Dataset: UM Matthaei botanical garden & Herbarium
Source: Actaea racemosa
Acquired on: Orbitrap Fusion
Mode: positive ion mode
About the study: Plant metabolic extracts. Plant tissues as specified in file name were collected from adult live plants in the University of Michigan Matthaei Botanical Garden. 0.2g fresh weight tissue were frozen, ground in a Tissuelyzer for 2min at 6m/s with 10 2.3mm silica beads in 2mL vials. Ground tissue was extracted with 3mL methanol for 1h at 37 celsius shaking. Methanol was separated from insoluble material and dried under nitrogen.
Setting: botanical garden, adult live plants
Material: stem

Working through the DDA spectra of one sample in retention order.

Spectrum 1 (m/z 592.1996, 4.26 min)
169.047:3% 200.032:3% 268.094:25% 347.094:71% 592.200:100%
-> No confident match or formula.

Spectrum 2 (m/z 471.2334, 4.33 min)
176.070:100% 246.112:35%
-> Not annotated.

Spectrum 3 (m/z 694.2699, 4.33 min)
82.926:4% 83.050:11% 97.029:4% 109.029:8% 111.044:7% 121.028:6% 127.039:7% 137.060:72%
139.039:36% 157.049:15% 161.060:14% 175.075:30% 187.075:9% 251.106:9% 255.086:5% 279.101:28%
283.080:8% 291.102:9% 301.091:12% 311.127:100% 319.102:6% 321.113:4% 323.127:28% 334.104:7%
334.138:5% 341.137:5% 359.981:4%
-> Ion C33H44NO15+, likely [M+NH4]+ of C33H40O15; structure open. Estimated probability 0.98.
Fragment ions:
  m/z 83.050 C5H7O+
  m/z 97.029 C5H5O2+
  m/z 109.029 C6H5O2+
  m/z 111.044 C6H7O2+
  m/z 121.028 C7H5O2+
  m/z 127.039 C6H7O3+
  m/z 137.060 C8H9O2+
  m/z 139.039 C7H7O3+
  m/z 157.049 C7H9O4+
  m/z 161.060 C10H9O2+
  m/z 175.075 C11H11O2+
  m/z 187.075 C12H11O2+
  m/z 251.106 C17H15O2+
  m/z 255.086 C12H15O6+
  m/z 279.101 C18H15O3+
  m/z 283.080 C13H15O7+
  m/z 291.102 C19H15O3+
  m/z 301.091 C13H17O8+
  m/z 311.127 C19H19O4+
  m/z 319.102 C13H19O9+
  m/z 321.113 C20H17O4+
  m/z 323.127 C20H19O4+

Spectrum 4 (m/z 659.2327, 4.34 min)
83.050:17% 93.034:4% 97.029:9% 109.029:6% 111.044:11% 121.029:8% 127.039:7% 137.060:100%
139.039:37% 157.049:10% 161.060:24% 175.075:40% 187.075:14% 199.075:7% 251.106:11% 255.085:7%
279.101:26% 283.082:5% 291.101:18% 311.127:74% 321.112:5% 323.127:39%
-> Composition C33H39O14+; not identified further. Estimated probability 0.93.
Fragment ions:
  m/z 83.050 C5H7O+
  m/z 93.034 C6H5O+
  m/z 97.029 C5H5O2+
  m/z 109.029 C6H5O2+
  m/z 111.044 C6H7O2+
  m/z 121.029 C7H5O2+
  m/z 127.039 C6H7O3+
  m/z 137.060 C8H9O2+
  m/z 139.039 C7H7O3+
  m/z 157.049 C7H9O4+
  m/z 161.060 C10H9O2+
  m/z 175.075 C11H11O2+
  m/z 199.075 C13H11O2+
  m/z 251.106 C17H15O2+
  m/z 279.101 C18H15O3+
  m/z 283.082 C13H15O7+
  m/z 291.101 C19H15O3+
  m/z 311.127 C19H19O4+
  m/z 321.112 C20H17O4+
  m/z 323.127 C20H19O4+

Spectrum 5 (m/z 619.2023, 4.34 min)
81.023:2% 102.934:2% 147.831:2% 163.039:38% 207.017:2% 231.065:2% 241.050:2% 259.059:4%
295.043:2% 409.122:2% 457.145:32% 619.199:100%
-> Unknown.
